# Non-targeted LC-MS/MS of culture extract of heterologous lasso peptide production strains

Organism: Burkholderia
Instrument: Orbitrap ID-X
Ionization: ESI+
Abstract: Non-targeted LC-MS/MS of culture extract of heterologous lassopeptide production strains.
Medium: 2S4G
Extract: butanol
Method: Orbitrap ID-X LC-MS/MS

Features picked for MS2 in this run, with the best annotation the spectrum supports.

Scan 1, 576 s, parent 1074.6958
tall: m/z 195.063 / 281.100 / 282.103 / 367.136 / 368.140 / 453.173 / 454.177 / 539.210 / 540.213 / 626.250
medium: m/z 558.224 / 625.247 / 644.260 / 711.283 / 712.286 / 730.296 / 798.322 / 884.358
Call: No confident match or formula.

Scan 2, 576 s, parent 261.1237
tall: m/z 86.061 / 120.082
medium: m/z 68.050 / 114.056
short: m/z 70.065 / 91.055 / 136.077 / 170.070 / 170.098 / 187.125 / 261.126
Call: C14H17N2O3+; most likely C14H16N2O3 as [M+H]+. No structure assigned. (p = 0.92).
Structure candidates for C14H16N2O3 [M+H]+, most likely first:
- cyclo(Phe-4-Hyp), O=C1C(Cc2ccccc2)N=C(O)C2CC(O)CN12, p=0.30
- cyclo(tyrosyl-prolyl), O=C1NC(Cc2ccc(O)cc2)C(=O)N2CCCC12, p=0.27
- cyclo(-L-Phe-D-6-Hyp), O=C1C(Cc2ccccc2)N=C(O)C2(O)CCCN12, p=0.09
- O=C1NC(Cc2ccccc2)C(=O)N2CCC(O)C12, p=0.03
- not listed, p=0.31
Assigned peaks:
- 261.126 C14H17N2O3+ precursor
- 120.082 C8H10N+
- 114.056 C5H8NO2+
- 86.061 C4H8NO+
- 70.065 C4H8N+
- 68.050 C4H6N+

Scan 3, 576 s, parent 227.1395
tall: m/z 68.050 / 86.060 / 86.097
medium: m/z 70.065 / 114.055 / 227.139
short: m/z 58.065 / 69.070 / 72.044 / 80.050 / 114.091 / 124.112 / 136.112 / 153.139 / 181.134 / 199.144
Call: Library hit: cyclo(L-Leu-L-4-Hyp); C11H18N2O3; [M+H]+; C1(O)CC2C(=O)NC(CC(C)C)C(=O)N2C1. Stereochemistry is not determined.
Assigned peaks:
- 227.139 C11H19N2O3+ precursor
- 199.144 C10H19N2O2+ (CO lost)
- 181.134 C10H17N2O+ (CH2O2 lost)
- 153.139 C9H17N2+ (C2H2O3 lost)
- 136.112 C9H14N+ (C2H5NO3 lost)
- 124.112 C8H14N+
- 114.091 C6H12NO+
- 114.055 C5H8NO2+
- 86.097 C5H12N+
- 86.060 C4H8NO+
- 80.050 C5H6N+
- 72.044 C3H6NO+
- 70.065 C4H8N+
- 69.070 C5H9+
- 68.050 C4H6N+
- 58.065 C3H8N+

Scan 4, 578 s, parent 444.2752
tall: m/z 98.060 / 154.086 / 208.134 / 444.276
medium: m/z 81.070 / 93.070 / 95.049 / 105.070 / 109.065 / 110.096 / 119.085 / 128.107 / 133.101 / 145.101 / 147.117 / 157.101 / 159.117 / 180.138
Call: The ion is C26H38NO5+. (p = 0.99).
Assigned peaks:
- 444.276 C26H38NO5+ precursor
- 208.134 C12H18NO2+
- 180.138 C11H18NO+
- 159.117 C12H15+
- 157.101 C12H13+
- 154.086 C8H12NO2+
- 147.117 C11H15+
- 145.101 C11H13+
- 133.101 C10H13+
- 128.107 C7H14NO+
- 119.085 C9H11+
- 110.096 C7H12N+
- 109.065 C7H9O+
- 105.070 C8H9+
- 98.060 C5H8NO+
- 95.049 C6H7O+
- 93.070 C7H9+
- 81.070 C6H9+

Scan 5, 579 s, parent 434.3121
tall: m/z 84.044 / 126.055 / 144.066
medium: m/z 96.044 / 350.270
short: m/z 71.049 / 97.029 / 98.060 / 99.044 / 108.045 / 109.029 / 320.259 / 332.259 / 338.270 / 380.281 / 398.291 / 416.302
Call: C22H44NO7+; most likely C22H43NO7 as [M+H]+. No structure assigned. Likely class: Organooxygen compounds. (p = 0.99).
Structure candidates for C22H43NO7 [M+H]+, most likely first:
- CCCCCCCCCCCCCC(O)CC(=O)NC1C(O)OC(CO)C(O)C1O (in silico), p=0.08
- CCCCCCCCCCCCCC(O)CC(=O)NC(C=O)C(O)C(O)C(O)CO (in silico), p=0.07
- not listed, p=0.85
Assigned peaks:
- 416.302 C22H42NO6+ (H2O lost)
- 398.291 C22H40NO5+ (2 H2O lost)
- 350.270 C21H36NO3+ (CH8O4 lost)
- 338.270 C20H36NO3+ (C2H8O4 lost)
- 320.259 C20H34NO2+
- 144.066 C6H10NO3+
- 126.055 C6H8NO2+
- 109.029 C6H5O2+
- 98.060 C5H8NO+
- 96.044 C5H6NO+
- 84.044 C4H6NO+

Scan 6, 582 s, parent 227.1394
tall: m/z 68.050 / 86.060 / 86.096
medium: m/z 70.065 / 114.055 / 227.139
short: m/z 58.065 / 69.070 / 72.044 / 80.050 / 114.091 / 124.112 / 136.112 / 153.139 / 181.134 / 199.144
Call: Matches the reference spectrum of cyclo(L-Leu-L-4-Hyp). Formula C11H18N2O3, ion [M+H]+, structure C1(O)CC2C(=O)NC(CC(C)C)C(=O)N2C1. Isomers are not excluded.
Assigned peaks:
- 227.139 C11H19N2O3+ precursor
- 199.144 C10H19N2O2+ (CO lost)
- 181.134 C10H17N2O+ (CH2O2 lost)
- 153.139 C9H17N2+ (C2H2O3 lost)
- 136.112 C9H14N+ (C2H5NO3 lost)
- 124.112 C8H14N+
- 114.091 C6H12NO+
- 114.055 C5H8NO2+
- 86.096 C5H12N+
- 86.060 C4H8NO+
- 80.050 C5H6N+
- 72.044 C3H6NO+
- 70.065 C4H8N+
- 69.070 C5H9+
- 68.050 C4H6N+
- 58.065 C3H8N+

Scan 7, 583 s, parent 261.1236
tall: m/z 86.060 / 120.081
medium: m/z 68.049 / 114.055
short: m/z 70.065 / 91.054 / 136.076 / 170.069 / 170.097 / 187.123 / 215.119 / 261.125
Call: C14H17N2O3+; most likely C14H16N2O3 as [M+H]+. No structure assigned. (p = 0.92).
Structure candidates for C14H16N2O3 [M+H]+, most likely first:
- cyclo(Phe-4-Hyp), O=C1C(Cc2ccccc2)N=C(O)C2CC(O)CN12, p=0.30
- cyclo(tyrosyl-prolyl), O=C1NC(Cc2ccc(O)cc2)C(=O)N2CCCC12, p=0.27
- cyclo(-L-Phe-D-6-Hyp), O=C1C(Cc2ccccc2)N=C(O)C2(O)CCCN12, p=0.09
- O=C1NC(Cc2ccccc2)C(=O)N2CCC(O)C12, p=0.03
- not listed, p=0.31
Assigned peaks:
- 261.125 C14H17N2O3+ precursor
- 120.081 C8H10N+
- 114.055 C5H8NO2+
- 86.060 C4H8NO+
- 70.065 C4H8N+
- 68.049 C4H6N+

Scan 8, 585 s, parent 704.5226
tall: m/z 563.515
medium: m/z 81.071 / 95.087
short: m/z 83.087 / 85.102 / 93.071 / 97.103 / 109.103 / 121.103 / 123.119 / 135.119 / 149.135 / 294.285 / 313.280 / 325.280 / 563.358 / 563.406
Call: The ion is C38H75NO8P+. (p = 0.91).
Assigned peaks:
- 563.515 C33H72O4P+

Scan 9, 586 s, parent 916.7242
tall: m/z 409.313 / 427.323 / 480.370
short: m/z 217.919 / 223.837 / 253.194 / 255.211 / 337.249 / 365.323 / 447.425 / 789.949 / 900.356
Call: No annotation.

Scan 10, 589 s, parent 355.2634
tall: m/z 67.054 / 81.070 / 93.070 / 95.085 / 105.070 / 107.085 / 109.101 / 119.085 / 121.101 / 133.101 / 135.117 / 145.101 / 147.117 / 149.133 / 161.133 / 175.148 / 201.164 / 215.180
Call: The ion is C24H35O2+. (p = 1.00).
Assigned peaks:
- 215.180 C16H23+
- 201.164 C15H21+
- 175.148 C13H19+
- 161.133 C12H17+
- 149.133 C11H17+
- 147.117 C11H15+
- 145.101 C11H13+
- 135.117 C10H15+
- 133.101 C10H13+
- 121.101 C9H13+
- 119.085 C9H11+
- 109.101 C8H13+
- 107.085 C8H11+
- 105.070 C8H9+
- 95.085 C7H11+
- 93.070 C7H9+
- 81.070 C6H9+
- 67.054 C5H7+

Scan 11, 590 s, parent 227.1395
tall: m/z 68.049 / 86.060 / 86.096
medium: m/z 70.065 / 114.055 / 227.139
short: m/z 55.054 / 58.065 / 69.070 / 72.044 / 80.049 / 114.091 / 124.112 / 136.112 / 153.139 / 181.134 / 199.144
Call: Level 3: C11H18N2O3 | [M+H]+ | cyclo(L-Leu-L-4-Hyp) or isomer | CC(C)CC1NC(=O)C2CC(O)CN2C1=O.
Assigned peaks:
- 227.139 C11H19N2O3+ precursor
- 199.144 C10H19N2O2+ (CO lost)
- 181.134 C10H17N2O+ (CH2O2 lost)
- 153.139 C9H17N2+ (C2H2O3 lost)
- 136.112 C9H14N+ (C2H5NO3 lost)
- 124.112 C8H14N+
- 114.091 C6H12NO+
- 114.055 C5H8NO2+
- 86.096 C5H12N+
- 86.060 C4H8NO+
- 80.049 C5H6N+
- 72.044 C3H6NO+
- 70.065 C4H8N+
- 69.070 C5H9+
- 68.049 C4H6N+
- 58.065 C3H8N+

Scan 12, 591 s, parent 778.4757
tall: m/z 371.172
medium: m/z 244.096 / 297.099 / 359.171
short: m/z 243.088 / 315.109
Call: No confident match or formula.

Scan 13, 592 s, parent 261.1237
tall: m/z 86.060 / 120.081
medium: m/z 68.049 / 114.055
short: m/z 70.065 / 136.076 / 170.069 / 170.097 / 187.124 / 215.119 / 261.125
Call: Level 3: C14H16N2O3 | [M+H]+ | cyclo(Phe-4-Hyp) or isomer | c1(CC2NC(=O)C3CC(O)CN3C2=O)ccccc1.
Assigned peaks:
- 261.125 C14H17N2O3+ precursor
- 215.119 C13H15N2O+ (CH2O2 lost)
- 187.124 C12H15N2+ (C2H2O3 lost)
- 120.081 C8H10N+
- 114.055 C5H8NO2+
- 86.060 C4H8NO+
- 70.065 C4H8N+
- 68.049 C4H6N+

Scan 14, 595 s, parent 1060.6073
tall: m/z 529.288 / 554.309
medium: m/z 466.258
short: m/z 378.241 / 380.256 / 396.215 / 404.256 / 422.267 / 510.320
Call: Unknown.

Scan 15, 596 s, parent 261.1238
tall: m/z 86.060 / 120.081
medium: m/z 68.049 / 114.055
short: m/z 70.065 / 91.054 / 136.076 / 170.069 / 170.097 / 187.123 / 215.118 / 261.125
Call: The ion is C14H17N2O3+. (p = 1.00).
Assigned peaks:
- 261.125 C14H17N2O3+ precursor
- 120.081 C8H10N+
- 114.055 C5H8NO2+
- 86.060 C4H8NO+
- 70.065 C4H8N+
- 68.049 C4H6N+

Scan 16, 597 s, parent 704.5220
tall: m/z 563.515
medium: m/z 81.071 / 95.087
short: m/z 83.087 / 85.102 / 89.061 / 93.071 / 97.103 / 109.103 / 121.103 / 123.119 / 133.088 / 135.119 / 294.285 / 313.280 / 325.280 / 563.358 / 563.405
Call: The ion is C38H75NO8P+. (p = 0.91).
Assigned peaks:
- 563.515 C33H72O4P+

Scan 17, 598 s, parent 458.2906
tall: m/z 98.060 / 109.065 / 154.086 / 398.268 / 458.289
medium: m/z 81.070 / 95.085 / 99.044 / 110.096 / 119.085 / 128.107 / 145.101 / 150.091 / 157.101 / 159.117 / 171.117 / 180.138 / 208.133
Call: The ion is C27H40NO5+. (p = 1.00).
Assigned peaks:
- 458.289 C27H40NO5+ precursor
- 398.268 C25H36NO3+ (C2H4O2 lost)
- 208.133 C12H18NO2+
- 180.138 C11H18NO+
- 171.117 C13H15+
- 159.117 C12H15+
- 157.101 C12H13+
- 154.086 C8H12NO2+
- 150.091 C9H12NO+
- 145.101 C11H13+
- 128.107 C7H14NO+
- 119.085 C9H11+
- 110.096 C7H12N+
- 109.065 C7H9O+
- 99.044 C5H7O2+
- 98.060 C5H8NO+
- 95.085 C7H11+
- 81.070 C6H9+

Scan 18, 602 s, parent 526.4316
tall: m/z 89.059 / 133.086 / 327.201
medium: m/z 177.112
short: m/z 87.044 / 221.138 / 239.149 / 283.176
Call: C27H60NO8+; most likely C27H56O8 as [M+NH4]+. No structure assigned. (p = 0.99).
Structure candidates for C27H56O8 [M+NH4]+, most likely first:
- CCCCCCCCCCCCCOCCOCCOCCOCCOCCOCCOCCO, p=0.19
- CCCCCCCCCCCC(C)OCCOCCOCCOCCOCCOCCOCCO (in silico), p=0.10
- not listed, p=0.71
Assigned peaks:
- 327.201 C14H31O8+
- 283.176 C12H27O7+
- 239.149 C10H23O6+

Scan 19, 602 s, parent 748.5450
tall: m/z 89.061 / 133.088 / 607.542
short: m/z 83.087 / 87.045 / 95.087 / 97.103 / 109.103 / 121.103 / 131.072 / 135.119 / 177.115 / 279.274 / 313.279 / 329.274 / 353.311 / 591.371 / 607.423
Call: Not annotated.

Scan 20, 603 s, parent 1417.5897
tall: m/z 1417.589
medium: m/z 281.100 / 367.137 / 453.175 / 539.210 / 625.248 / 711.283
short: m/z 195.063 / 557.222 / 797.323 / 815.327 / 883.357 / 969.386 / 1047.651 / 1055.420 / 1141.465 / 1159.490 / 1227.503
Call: Unknown.

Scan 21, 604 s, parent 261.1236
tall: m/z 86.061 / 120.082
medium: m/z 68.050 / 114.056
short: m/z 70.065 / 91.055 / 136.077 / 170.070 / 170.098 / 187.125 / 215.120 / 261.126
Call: C14H17N2O3+; most likely C14H16N2O3 as [M+H]+. No structure assigned. Likely class: Carboxylic acids and derivatives. (p = 0.92).
Structure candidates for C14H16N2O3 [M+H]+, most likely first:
- cyclo(Phe-4-Hyp), O=C1C(Cc2ccccc2)N=C(O)C2CC(O)CN12, p=0.30
- cyclo(tyrosyl-prolyl), O=C1NC(Cc2ccc(O)cc2)C(=O)N2CCCC12, p=0.27
- cyclo(-L-Phe-D-6-Hyp), O=C1C(Cc2ccccc2)N=C(O)C2(O)CCCN12, p=0.09
- O=C1NC(Cc2ccccc2)C(=O)N2CCC(O)C12, p=0.03
- not listed, p=0.31
Assigned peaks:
- 261.126 C14H17N2O3+ precursor
- 120.082 C8H10N+
- 114.056 C5H8NO2+
- 86.061 C4H8NO+
- 70.065 C4H8N+
- 68.050 C4H6N+

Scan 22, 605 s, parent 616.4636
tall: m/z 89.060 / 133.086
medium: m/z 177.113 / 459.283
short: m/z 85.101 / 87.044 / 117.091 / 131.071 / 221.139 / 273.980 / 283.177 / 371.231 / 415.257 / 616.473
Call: C30H66NO11+; most likely C30H62O11 as [M+NH4]+. No structure assigned. (p = 0.96).
Structure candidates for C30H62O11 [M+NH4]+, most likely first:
- CCCCCCCCCCOCCOCCOCCOCCOCCOCCOCCOCCOCCOCCO, p=0.60
- not listed, p=0.40
Assigned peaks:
- 177.113 C8H17O4+
- 133.086 C6H13O3+
- 89.060 C4H9O2+
- 87.044 C4H7O2+

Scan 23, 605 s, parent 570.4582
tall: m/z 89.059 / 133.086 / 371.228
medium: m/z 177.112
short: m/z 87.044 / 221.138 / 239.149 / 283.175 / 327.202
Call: C29H64NO9+; most likely C29H60O9 as [M+NH4]+. No structure assigned. (p = 0.96).
Structure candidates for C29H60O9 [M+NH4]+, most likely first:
- CCCCCCCCCCCC(C)OCCOCCOCCOCCOCCOCCOCCOCCO, p=0.26
- CCCCCCCCCCCCCOCCOCCOCCOCCOCCOCCOCCOCCO, p=0.14
- CCCCCCCCCCC(CC)OCCOCCOCCOCCOCCOCCOCCOCCO (in silico), p=0.04
- CCCCCCC(CCCCCC)OCCOCCOCCOCCOCCOCCOCCOCCO (in silico), p=0.03
- not listed, p=0.53
Assigned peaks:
- 371.228 C16H35O9+
- 327.202 C14H31O8+
- 177.112 C8H17O4+
- 133.086 C6H13O3+
- 89.059 C4H9O2+
- 87.044 C4H7O2+

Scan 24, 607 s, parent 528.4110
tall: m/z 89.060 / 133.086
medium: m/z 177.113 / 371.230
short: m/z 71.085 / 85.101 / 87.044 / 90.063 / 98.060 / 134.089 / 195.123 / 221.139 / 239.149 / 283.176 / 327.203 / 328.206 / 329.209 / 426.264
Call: C26H58NO9+; most likely C26H54O9 as [M+NH4]+. No structure assigned. (p = 0.97).
Structure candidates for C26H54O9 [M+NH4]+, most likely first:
- CCCCCCCCCCOCCOCCOCCOCCOCCOCCOCCOCCO, p=0.12
- CCCCCCC(CCC)OCCOCCOCCOCCOCCOCCOCCOCCO, p=0.07
- CCCCCCCCC(C)OCCOCCOCCOCCOCCOCCOCCOCCO (in silico), p=0.04
- not listed, p=0.77
Assigned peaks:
- 327.203 C14H31O8+
- 177.113 C8H17O4+
- 133.086 C6H13O3+
- 89.060 C4H9O2+
- 71.085 C5H11+

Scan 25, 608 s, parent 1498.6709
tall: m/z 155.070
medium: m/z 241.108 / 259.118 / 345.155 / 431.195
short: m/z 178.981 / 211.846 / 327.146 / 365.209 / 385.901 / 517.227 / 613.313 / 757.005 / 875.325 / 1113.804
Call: Unassigned.

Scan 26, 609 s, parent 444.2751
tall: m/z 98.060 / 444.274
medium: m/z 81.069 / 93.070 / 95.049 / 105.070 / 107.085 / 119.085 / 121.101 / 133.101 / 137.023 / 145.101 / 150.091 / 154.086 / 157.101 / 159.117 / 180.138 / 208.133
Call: The ion is C26H38NO5+. (p = 0.99).
Assigned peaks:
- 444.274 C26H38NO5+ precursor
- 208.133 C12H18NO2+
- 180.138 C11H18NO+
- 159.117 C12H15+
- 157.101 C12H13+
- 154.086 C8H12NO2+
- 150.091 C9H12NO+
- 145.101 C11H13+
- 137.023 C7H5O3+
- 133.101 C10H13+
- 121.101 C9H13+
- 119.085 C9H11+
- 107.085 C8H11+
- 105.070 C8H9+
- 98.060 C5H8NO+
- 95.049 C6H7O+
- 93.070 C7H9+
- 81.069 C6H9+

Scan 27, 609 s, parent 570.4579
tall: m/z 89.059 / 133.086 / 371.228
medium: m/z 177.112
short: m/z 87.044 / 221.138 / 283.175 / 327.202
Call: C29H64NO9+; most likely C29H60O9 as [M+NH4]+. No structure assigned. (p = 0.96).
Structure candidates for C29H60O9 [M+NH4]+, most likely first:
- CCCCCCCCCCCC(C)OCCOCCOCCOCCOCCOCCOCCOCCO, p=0.26
- CCCCCCCCCCCCCOCCOCCOCCOCCOCCOCCOCCOCCO, p=0.14
- CCCCCCCCCCC(CC)OCCOCCOCCOCCOCCOCCOCCOCCO (in silico), p=0.04
- CCCCCCC(CCCCCC)OCCOCCOCCOCCOCCOCCOCCOCCO (in silico), p=0.03
- not listed, p=0.53
Assigned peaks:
- 371.228 C16H35O9+
- 327.202 C14H31O8+
- 177.112 C8H17O4+
- 133.086 C6H13O3+
- 89.059 C4H9O2+
- 87.044 C4H7O2+

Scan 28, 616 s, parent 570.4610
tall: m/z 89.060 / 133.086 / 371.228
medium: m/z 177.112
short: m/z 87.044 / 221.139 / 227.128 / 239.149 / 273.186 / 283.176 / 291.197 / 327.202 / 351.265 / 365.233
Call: C29H64NO9+; most likely C29H60O9 as [M+NH4]+. No structure assigned. (p = 0.95).
Structure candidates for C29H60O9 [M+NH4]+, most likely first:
- CCCCCCCCCCCC(C)OCCOCCOCCOCCOCCOCCOCCOCCO, p=0.26
- CCCCCCCCCCCCCOCCOCCOCCOCCOCCOCCOCCOCCO, p=0.14
- CCCCCCCCCCC(CC)OCCOCCOCCOCCOCCOCCOCCOCCO (in silico), p=0.04
- CCCCCCC(CCCCCC)OCCOCCOCCOCCOCCOCCOCCOCCO (in silico), p=0.03
- not listed, p=0.53
Assigned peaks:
- 371.228 C16H35O9+
- 227.128 C12H19O4+
- 177.112 C8H17O4+
- 133.086 C6H13O3+
- 89.060 C4H9O2+
- 87.044 C4H7O2+

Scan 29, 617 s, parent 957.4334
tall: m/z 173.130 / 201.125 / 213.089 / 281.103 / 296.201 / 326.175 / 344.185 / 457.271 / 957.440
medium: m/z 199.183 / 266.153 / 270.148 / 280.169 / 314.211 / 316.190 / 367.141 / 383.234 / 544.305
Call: Unassigned.
